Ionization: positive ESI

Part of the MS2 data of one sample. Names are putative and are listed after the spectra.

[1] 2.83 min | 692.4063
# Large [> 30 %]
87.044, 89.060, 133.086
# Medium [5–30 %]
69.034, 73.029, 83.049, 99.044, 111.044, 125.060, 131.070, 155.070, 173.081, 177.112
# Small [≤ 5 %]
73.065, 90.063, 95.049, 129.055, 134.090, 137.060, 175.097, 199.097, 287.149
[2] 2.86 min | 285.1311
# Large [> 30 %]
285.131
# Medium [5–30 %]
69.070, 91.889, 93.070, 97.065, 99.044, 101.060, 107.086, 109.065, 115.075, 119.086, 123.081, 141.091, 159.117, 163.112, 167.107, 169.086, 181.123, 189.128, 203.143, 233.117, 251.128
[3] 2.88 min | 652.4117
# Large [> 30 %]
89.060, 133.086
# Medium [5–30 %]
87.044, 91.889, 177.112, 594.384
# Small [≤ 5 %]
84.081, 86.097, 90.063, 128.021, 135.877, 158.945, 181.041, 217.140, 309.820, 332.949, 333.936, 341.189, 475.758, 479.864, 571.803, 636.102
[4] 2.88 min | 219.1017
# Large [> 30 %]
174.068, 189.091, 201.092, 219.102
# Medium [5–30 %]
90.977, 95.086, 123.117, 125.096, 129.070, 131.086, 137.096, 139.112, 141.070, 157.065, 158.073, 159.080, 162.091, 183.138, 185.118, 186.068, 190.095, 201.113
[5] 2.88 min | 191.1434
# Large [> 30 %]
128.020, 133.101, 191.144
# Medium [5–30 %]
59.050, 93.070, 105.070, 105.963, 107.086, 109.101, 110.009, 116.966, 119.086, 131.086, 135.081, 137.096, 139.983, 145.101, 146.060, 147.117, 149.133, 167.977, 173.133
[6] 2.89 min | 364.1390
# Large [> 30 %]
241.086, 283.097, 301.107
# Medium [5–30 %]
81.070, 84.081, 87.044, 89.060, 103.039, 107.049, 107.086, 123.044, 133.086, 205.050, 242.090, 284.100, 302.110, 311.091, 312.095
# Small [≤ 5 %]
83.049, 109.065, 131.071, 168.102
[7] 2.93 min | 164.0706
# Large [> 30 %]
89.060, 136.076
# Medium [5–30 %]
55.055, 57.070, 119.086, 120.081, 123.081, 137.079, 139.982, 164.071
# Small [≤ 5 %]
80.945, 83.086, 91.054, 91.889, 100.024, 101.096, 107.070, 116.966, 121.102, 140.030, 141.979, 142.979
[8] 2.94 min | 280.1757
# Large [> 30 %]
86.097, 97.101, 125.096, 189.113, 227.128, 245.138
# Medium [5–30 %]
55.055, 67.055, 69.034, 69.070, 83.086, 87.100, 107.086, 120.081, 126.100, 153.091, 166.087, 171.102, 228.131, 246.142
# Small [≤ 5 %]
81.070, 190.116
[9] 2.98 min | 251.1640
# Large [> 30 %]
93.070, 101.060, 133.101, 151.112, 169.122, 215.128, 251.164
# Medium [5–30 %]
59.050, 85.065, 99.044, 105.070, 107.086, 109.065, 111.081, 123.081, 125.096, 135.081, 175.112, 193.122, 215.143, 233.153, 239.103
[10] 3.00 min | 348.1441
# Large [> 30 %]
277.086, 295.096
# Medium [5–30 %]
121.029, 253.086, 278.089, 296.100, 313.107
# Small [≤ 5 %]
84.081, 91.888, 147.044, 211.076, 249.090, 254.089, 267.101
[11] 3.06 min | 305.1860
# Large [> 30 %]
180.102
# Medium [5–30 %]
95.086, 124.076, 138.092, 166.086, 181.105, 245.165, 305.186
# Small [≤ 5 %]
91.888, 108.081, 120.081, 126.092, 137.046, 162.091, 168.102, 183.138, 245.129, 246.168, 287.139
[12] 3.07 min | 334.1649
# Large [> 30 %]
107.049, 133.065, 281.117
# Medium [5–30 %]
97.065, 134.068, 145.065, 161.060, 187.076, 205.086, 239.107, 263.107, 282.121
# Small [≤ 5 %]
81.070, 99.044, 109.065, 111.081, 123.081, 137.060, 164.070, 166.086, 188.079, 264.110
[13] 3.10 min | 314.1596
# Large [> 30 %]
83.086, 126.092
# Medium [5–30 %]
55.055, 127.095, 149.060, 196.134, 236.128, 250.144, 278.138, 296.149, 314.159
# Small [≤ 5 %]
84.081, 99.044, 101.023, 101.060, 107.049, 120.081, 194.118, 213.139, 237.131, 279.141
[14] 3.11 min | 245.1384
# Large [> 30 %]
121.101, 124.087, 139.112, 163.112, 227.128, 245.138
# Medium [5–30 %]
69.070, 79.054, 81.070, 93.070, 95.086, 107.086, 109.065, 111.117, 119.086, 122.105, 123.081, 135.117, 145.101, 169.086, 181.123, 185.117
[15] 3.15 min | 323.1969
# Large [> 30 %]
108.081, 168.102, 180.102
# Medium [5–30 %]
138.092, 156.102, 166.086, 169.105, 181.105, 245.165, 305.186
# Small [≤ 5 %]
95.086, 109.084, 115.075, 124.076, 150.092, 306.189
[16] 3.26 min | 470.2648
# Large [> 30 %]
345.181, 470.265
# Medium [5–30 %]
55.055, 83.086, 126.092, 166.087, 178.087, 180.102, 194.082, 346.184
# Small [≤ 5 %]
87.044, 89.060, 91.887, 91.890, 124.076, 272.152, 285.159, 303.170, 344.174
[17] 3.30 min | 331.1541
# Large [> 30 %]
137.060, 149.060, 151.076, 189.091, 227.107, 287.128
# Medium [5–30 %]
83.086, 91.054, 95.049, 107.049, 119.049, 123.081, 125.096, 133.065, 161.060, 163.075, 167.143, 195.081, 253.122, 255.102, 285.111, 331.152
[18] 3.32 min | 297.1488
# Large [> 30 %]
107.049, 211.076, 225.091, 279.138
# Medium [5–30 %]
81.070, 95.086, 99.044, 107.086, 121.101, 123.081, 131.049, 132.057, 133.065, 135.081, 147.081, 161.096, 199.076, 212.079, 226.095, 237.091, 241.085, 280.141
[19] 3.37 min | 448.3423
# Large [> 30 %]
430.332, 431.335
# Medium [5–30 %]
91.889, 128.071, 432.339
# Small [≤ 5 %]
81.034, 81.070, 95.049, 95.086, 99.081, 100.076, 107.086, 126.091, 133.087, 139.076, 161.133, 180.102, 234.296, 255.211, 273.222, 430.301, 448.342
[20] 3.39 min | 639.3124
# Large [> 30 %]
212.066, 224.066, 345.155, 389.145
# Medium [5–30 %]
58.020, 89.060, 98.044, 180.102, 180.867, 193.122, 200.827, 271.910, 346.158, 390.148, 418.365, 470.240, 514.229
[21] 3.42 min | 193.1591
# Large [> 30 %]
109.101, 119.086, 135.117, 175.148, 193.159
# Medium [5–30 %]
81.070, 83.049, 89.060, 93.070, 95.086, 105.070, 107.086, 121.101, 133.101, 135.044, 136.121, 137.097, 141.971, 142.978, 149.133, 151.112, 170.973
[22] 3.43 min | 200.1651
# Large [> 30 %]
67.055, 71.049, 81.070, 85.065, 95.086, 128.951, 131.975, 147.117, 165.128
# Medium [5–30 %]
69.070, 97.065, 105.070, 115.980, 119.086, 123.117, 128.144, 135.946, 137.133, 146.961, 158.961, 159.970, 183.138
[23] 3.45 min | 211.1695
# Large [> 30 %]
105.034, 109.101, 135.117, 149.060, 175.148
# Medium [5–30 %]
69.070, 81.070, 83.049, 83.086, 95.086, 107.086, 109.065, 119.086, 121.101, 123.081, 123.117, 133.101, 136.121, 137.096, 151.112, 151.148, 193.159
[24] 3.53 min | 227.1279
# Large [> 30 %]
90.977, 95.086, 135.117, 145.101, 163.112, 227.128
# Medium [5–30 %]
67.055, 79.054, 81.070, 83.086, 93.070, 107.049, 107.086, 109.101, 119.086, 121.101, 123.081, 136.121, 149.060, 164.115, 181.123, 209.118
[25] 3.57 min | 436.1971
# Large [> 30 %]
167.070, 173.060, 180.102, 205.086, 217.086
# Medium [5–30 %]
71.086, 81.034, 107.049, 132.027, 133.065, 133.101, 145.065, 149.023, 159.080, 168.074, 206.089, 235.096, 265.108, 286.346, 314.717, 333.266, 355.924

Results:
1 (692.4063): Likely formula C30H58O16 ([M+NH4]+, ion C30H62NO16+).
2 (285.1311): Likely formula C12H22O6 ([M+Na]+, ion C12H22NaO6+). This ion alone may not settle the call.
3 (652.4117): Ion formula C28H62NO15+; adduct and structure open. This ion alone may not settle the call.
4 (219.1017): Ion formula C13H15O3+; adduct and structure open.
5 (191.1434): Ion formula C13H19O+; adduct and structure open.
6 (364.1390): Likely formula C18H18O7 ([M+NH4]+, ion C18H22NO7+).
7 (164.0706): Ion formula C9H10NO2+; adduct and structure open.
Candidates for C9H11NO3 [M+H-H2O]+, with the chance of each: 0.15 Tyrosine, NC(Cc1ccc(O)cc1)C(=O)O; 0.85 none of these
8 (280.1757): Ion formula C12H26NO6+; adduct and structure open.
9 (251.1640): Ion formula C15H23O3+; adduct and structure open.
10 (348.1441): Likely formula C18H18O6 ([M+NH4]+, ion C18H22NO6+).
Candidates for C18H18O6 [M+NH4]+, with the chance of each: 0.09 O=C(O)CCc1ccc(Oc2cc(CCC(=O)O)ccc2O)cc1; 0.08 O=C(O)CCc1ccc(O)c(-c2cc(CCC(=O)O)ccc2O)c1; 0.03 O=C(O)CC(c1cccc(O)c1)C(CC(=O)O)c1cccc(O)c1 (in silico); 0.80 none of these
11 (305.1860): Ion formula C17H25N2O3+; adduct and structure open.
12 (334.1649): Likely formula C18H20O5 ([M+NH4]+, ion C18H24NO5+).
13 (314.1596): Ion formula C15H24NO6+; adduct and structure open. Class: Carboxylic acids and derivatives.
14 (245.1384): Likely formula C12H20O5 ([M+H]+, ion C12H21O5+).
Candidates for C12H20O5 [M+H]+, with the chance of each: 0.09 Pandangolide 1a, CC1CCCCCC(O)C(=O)C(O)CC(=O)O1; 0.05 6-[5-(carboxymethyl)oxolan-2-yl]hexanoic acid, O=C(O)CCCCCC1CCC(CC(=O)O)O1; 0.03 O=C(O)CCCCCCCC1OC(=O)CC1O; 0.83 none of these
15 (323.1969): Ion formula probably C17H27N2O4+.
16 (470.2648): Ion formula C26H36N3O5+; adduct and structure open. Possibly formed in the source.
17 (331.1541): Ion formula C19H23O5+; adduct and structure open.
18 (297.1488): Ion formula C19H21O3+; adduct and structure open.
19 (448.3423): Ion formula C27H46NO4+; adduct and structure open. Class: Steroids and steroid derivatives.
20 (639.3124): Unassigned.
21 (193.1591): Ion formula C13H21O+; adduct and structure open. Co-elutes with 23, which gives this ion as a fragment: possibly formed in the source.
22 (200.1651): Ion formula C11H22NO2+; adduct and structure open.
23 (211.1695): Likely formula C13H22O2 ([M+H]+, ion C13H23O2+).
24 (227.1279): Likely formula C12H18O4 ([M+H]+, ion C12H19O4+).
25 (436.1971): Ion formula C22H30NO8+; adduct and structure open.
